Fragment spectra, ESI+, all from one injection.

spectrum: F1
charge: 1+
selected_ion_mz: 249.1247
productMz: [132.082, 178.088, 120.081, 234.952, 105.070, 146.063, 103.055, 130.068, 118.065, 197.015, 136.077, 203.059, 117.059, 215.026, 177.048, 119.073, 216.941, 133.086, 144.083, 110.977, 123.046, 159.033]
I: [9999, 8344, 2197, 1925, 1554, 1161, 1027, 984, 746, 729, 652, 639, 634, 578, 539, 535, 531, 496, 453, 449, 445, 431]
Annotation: Likely formula C13H16N2O3 ([M+H]+, ion C13H17N2O3+). Retention 1.1 min.

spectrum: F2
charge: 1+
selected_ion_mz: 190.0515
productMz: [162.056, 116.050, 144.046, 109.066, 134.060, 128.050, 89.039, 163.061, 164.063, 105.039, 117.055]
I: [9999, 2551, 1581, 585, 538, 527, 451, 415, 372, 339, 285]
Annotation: [M+H]+ of Kynurenic acid (C10H7NO3); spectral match. O=C(O)c1cc(=O)c2ccccc2[nH]1. Belongs to Organoheterocyclic compounds / Quinolines and derivatives. Retention 1.1 min.

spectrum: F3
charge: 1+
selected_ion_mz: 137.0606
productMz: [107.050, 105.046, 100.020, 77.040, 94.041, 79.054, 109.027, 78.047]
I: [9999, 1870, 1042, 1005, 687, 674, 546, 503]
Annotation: Likely formula C8H8O2 ([M+H]+, ion C8H9O2+). Retention 1.9 min.

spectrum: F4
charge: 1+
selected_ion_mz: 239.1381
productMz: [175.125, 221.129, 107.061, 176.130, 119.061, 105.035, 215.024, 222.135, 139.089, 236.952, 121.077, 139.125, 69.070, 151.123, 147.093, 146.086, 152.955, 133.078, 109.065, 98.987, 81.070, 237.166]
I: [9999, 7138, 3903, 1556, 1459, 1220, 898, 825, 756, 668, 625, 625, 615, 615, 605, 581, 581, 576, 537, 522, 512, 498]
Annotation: Likely formula C12H18N2O3 ([M+H]+, ion C12H19N2O3+). Retention 2.3 min.

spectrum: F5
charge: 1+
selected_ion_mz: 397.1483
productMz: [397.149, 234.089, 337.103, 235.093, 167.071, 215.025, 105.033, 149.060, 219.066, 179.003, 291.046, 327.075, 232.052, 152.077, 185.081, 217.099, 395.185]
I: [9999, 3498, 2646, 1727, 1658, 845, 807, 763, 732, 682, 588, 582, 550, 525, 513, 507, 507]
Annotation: Likely formula C17H26O9 ([M+Na]+, ion C17H26NaO9+). Retention 2.4 min.
Ranked candidates for C17H26O9 [M+Na]+: Dihydrosyringin, COc1cc(CCCO)cc(OC)c1OC1OC(CO)C(O)C(O)C1O 18%; other 82%

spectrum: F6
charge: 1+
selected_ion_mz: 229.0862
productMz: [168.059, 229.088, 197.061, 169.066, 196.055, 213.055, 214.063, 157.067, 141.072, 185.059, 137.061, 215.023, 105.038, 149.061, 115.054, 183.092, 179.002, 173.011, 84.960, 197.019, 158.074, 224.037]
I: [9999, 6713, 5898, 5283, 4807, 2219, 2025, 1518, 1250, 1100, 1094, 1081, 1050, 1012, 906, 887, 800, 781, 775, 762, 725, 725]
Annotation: Ion formula C14H13O3+; adduct and structure open. Retention 2.5 min.

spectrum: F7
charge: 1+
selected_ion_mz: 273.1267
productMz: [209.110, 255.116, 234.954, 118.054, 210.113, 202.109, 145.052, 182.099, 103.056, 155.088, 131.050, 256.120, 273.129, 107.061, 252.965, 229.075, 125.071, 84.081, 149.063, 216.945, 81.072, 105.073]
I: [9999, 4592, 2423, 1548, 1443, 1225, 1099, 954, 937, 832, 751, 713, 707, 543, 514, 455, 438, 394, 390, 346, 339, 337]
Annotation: Likely formula C15H16N2O3 ([M+H]+, ion C15H17N2O3+). Likely class: Carboxylic acids and derivatives. Retention 2.6 min.

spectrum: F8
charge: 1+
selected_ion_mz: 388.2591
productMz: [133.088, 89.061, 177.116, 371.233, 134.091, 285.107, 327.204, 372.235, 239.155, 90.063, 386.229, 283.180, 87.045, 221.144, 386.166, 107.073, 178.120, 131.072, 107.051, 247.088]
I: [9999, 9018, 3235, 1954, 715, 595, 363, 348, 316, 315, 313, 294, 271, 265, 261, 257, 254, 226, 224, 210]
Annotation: Ion formula C16H38NO9+; adduct and structure open. Likely class: Organooxygen compounds. Retention 2.8 min.

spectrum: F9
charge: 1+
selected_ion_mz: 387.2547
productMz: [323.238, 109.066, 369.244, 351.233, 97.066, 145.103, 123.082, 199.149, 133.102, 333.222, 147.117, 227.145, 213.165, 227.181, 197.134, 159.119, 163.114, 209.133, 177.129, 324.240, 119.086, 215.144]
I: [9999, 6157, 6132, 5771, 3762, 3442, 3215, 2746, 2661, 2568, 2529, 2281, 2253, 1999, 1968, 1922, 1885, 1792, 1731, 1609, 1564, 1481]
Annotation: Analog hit: 12-Ketolithocholic acid | CC(CCC(=O)O)C1CCC2C3CCC4CC(O)CCC4(C)C3CC(=O)C12C | [M+H-H2O]+ | delta +13.9793 | +O -H2. Ion formula C24H35O4+. The link is tentative. Retention 5.3 min.

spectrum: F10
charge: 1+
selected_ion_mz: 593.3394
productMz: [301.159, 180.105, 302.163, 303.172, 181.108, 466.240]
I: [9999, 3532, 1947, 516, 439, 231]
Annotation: Ion formula C33H45N4O6+; adduct and structure open. Likely class: Tetrapyrroles and derivatives. Retention 6.8 min.

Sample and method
Source: Homo sapiens
MS platform: impact
Study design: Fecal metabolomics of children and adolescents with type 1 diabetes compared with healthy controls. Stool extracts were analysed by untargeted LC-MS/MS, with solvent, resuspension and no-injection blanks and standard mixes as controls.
Sample metadata: extract: methanol-water (1:1); method: C18 reverse phase, positive ESI, Bruker Maxis Impact; material: feces; clinical group: type 1 diabetes
Data set: SEED Grants - - Fecal
Keywords: GNPS, SEED Grants, Metabolomics, Fecal
